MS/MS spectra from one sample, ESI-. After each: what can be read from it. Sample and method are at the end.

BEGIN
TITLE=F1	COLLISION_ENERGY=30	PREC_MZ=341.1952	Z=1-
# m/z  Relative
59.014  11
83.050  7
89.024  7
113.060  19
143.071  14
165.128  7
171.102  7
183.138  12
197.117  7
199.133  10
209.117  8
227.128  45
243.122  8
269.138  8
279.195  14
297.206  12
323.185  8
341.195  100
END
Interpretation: C18H29O6-; most likely C18H30O6 as [M-H]-. No structure assigned. Elutes at 221 s.
Peak formulas, by exact mass: 59.014 C2H3O2-; 83.050 C5H7O-; 89.024 C3H5O3-; 113.060 C6H9O2-; 143.071 C7H11O3-; 165.128 C11H17O-; 171.102 C9H15O3-; 183.138 C11H19O2-; 197.117 C11H17O3-; 199.133 C11H19O3-; 209.117 C12H17O3-; 227.128 C12H19O4-; 243.122 C12H19O5- (C6H10O lost); 269.138 C14H21O5- (C4H8O lost); 279.195 C17H27O3- (CH2O3 lost); 297.206 C17H29O4- (CO2 lost); 323.185 C18H27O5- (H2O lost); 341.195 C18H29O6- (precursor)

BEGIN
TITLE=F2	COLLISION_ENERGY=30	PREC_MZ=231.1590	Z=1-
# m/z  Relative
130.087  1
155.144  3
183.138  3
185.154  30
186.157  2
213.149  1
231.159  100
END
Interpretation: Ion formula C12H23O4-; adduct and structure open. Elutes at 218 s.
Peak formulas, by exact mass: 155.144 C10H19O- (C2H4O3 lost); 183.138 C11H19O2- (CH4O2 lost); 185.154 C11H21O2- (CH2O2 lost); 231.159 C12H23O4- (precursor)

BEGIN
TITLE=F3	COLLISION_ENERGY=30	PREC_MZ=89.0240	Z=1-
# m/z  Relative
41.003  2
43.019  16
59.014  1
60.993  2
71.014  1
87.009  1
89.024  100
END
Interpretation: Ion formula C3H5O3-; adduct and structure open. Elutes at 218 s.
Peak formulas, by exact mass: 41.003 C2HO- (CH4O2 lost); 43.019 C2H3O- (CH2O2 lost); 59.014 C2H3O2- (CH2O lost); 60.993 CHO3- (C2H4 lost); 71.014 C3H3O2- (H2O lost); 89.024 C3H5O3- (precursor)

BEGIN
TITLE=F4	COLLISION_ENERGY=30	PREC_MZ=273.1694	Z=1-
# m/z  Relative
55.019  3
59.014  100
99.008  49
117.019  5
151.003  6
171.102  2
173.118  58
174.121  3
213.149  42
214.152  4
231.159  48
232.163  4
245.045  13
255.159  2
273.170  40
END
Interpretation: Ion formula C14H25O5-; adduct and structure open. Elutes at 217 s.
Peak formulas, by exact mass: 59.014 C2H3O2-; 99.008 C4H3O3-; 117.019 C4H5O4-; 173.118 C9H17O3-; 213.149 C12H21O3- (C2H4O2 lost); 231.159 C12H23O4- (C2H2O lost); 273.170 C14H25O5- (precursor)

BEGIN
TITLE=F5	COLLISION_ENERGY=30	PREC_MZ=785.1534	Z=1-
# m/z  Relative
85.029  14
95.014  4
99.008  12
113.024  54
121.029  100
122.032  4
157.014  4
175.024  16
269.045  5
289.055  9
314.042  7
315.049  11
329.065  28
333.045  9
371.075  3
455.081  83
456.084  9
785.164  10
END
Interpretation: Ion formula C36H33O20-; adduct and structure open. Elutes at 219 s.
Peak formulas, by exact mass: 85.029 C4H5O2-; 99.008 C4H3O3-; 113.024 C5H5O3-; 121.029 C7H5O2-; 157.014 C6H5O5-; 175.024 C6H7O6-; 269.045 C15H9O5-; 289.055 C11H13O9-; 315.049 C16H11O7-; 329.065 C17H13O7-; 333.045 C12H13O11-; 455.081 C19H19O13-

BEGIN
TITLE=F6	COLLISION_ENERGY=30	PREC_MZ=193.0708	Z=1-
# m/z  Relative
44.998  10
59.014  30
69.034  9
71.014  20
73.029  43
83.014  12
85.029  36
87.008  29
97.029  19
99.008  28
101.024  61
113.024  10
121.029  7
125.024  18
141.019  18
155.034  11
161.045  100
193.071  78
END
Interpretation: [M-H]- of C7H14O6. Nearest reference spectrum Quebrachitol, OC1C(O)C(O)C(O)C(O)C1OC; the fit is partial, so an isomer is as likely. Class: Organic oxygen compounds / Organooxygen compounds. Elutes at 218 s.
Peak formulas, by exact mass: 59.014 C2H3O2-; 69.034 C4H5O-; 71.014 C3H3O2-; 73.029 C3H5O2-; 83.014 C4H3O2-; 85.029 C4H5O2-; 87.008 C3H3O3-; 97.029 C5H5O2- (C2H8O4 lost); 99.008 C4H3O3- (C3H10O3 lost); 101.024 C4H5O3- (C3H8O3 lost); 113.024 C5H5O3- (C2H8O3 lost); 125.024 C6H5O3- (CH8O3 lost); 141.019 C6H5O4- (CH8O2 lost); 161.045 C6H9O5- (CH4O lost); 193.071 C7H13O6- (precursor)

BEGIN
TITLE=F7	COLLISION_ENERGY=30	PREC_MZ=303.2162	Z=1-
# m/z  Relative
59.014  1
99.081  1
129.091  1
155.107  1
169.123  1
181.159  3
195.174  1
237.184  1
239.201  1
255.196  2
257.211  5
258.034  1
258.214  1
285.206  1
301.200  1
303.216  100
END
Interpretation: Ion formula C16H31O5-; adduct and structure open. Elutes at 221 s.
Peak formulas, by exact mass: 59.014 C2H3O2-; 99.081 C6H11O-; 129.091 C7H13O2-; 155.107 C9H15O2-; 169.123 C10H17O2-; 181.159 C12H21O-; 195.174 C13H23O-; 237.184 C15H25O2- (CH6O3 lost); 239.201 C15H27O2- (CH2O2 + H2O lost); 255.196 C15H27O3- (CH4O2 lost); 257.211 C15H29O3- (CH2O2 lost); 285.206 C16H29O4- (H2O lost); 303.216 C16H31O5- (precursor)

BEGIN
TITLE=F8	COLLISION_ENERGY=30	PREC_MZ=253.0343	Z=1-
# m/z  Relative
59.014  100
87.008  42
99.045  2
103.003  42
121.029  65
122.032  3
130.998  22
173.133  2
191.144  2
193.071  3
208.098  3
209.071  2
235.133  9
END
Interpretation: Ion formula C11H9O7-; adduct and structure open. Elutes at 217 s.
Peak formulas, by exact mass: 59.014 C2H3O2-; 87.008 C3H3O3-; 103.003 C3H3O4-; 121.029 C7H5O2-; 130.998 C4H3O5-

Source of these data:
Species: Medicago sativa (alfalfa silage)
Acquired on: Thermo Orbitrap Exploris 120
Sample: material: alfalfa silage; method: negative mode; treatment: no inoculation (water spray control); sample source: CK Silage; factor: No inoculation
Dataset: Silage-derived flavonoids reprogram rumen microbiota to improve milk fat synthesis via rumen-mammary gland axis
